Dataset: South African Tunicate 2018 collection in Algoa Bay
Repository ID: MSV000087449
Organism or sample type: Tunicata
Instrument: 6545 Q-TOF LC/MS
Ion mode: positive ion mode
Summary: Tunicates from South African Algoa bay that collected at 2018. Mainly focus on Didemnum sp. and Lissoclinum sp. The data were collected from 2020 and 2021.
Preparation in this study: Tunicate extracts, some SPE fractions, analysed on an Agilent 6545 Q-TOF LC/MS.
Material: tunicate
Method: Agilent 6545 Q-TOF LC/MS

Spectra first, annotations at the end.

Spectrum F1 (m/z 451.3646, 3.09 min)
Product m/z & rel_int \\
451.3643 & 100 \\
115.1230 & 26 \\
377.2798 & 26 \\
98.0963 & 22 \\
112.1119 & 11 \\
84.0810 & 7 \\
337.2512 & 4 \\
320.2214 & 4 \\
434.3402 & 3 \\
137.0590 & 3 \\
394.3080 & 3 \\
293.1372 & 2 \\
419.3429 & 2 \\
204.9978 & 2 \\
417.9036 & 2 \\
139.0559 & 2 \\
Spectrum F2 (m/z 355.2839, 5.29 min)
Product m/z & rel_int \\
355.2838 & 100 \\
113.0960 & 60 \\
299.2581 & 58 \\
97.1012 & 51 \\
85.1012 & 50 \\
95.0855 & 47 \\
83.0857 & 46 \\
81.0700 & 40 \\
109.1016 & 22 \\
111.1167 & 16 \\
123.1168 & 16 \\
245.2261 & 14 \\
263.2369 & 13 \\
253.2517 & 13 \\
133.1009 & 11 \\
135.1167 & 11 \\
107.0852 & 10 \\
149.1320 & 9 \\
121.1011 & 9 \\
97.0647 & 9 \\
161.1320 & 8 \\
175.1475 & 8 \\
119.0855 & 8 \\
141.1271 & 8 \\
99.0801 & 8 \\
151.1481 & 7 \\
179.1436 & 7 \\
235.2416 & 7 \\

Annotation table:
F1 (451.3646): Level 4: C25H47N4O3+.
Assigned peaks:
m/z 451.3643 C25H47N4O3+ (precursor)
m/z 394.3080 C22H40N3O3+ (C3H7N lost)
m/z 377.2798 C22H37N2O3+ (C3H10N2 lost)
m/z 337.2512 C22H31N3+•
m/z 320.2214 C19H30NO3+
m/z 137.0590 C8H9O2+
m/z 115.1230 C6H15N2+
m/z 112.1119 C7H14N+
m/z 98.0963 C6H12N+
m/z 84.0810 C5H10N+
F2 (355.2839): The ion is C21H39O4+.
Assigned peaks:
m/z 355.2838 C21H39O4+ (precursor)
m/z 299.2581 C18H35O3+ (C3H4O lost)
m/z 263.2369 C18H31O+ (C3H8O3 lost)
m/z 253.2517 C17H33O+
m/z 245.2261 C18H29+
m/z 235.2416 C17H31+
m/z 179.1436 C12H19O+
m/z 175.1475 C13H19+
m/z 161.1320 C12H17+
m/z 151.1481 C11H19+
m/z 149.1320 C11H17+
m/z 141.1271 C9H17O+
m/z 135.1167 C10H15+
m/z 133.1009 C10H13+
m/z 123.1168 C9H15+
m/z 121.1011 C9H13+
m/z 119.0855 C9H11+
m/z 113.0960 C7H13O+
m/z 111.1167 C8H15+
m/z 109.1016 C8H13+
m/z 107.0852 C8H11+
m/z 99.0801 C6H11O+
m/z 97.1012 C7H13+
m/z 97.0647 C6H9O+
m/z 95.0855 C7H11+
m/z 85.1012 C6H13+
m/z 83.0857 C6H11+
m/z 81.0700 C6H9+
